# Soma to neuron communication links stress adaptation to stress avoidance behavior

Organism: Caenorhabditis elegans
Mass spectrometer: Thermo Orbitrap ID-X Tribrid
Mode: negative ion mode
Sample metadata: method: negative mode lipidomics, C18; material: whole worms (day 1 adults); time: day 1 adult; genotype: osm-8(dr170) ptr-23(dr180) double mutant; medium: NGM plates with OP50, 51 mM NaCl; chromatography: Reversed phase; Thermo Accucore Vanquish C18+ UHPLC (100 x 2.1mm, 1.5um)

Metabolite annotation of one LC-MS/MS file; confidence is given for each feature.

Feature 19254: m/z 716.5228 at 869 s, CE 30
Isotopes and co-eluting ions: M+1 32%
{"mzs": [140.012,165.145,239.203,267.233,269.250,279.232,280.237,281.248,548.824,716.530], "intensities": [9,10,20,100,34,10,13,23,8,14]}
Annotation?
Main product ions: 281.248 C18H33O2-, 279.232 C18H31O2-, 267.233 C17H31O2-, 140.012 C2H7NO4P-. Fragments are those of a phosphatidylethanolamine. Mass fits PE 17:0_17:1, C39H76NO8P, as [M-H]-.

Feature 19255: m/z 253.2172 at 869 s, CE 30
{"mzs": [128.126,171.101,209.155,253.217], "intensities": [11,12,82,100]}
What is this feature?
Composition C16H29O2-; not identified further. Possibly formed in the source. Confidence 1.00.

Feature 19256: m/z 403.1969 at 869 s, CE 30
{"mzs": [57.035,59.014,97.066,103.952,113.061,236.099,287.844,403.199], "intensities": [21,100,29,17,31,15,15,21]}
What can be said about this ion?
Main product ions: 113.061 C6H9O2-, 97.066 C6H9O-, 59.014 C2H3O2-. Composition C19H31O9-; not identified further. Confidence 0.99.
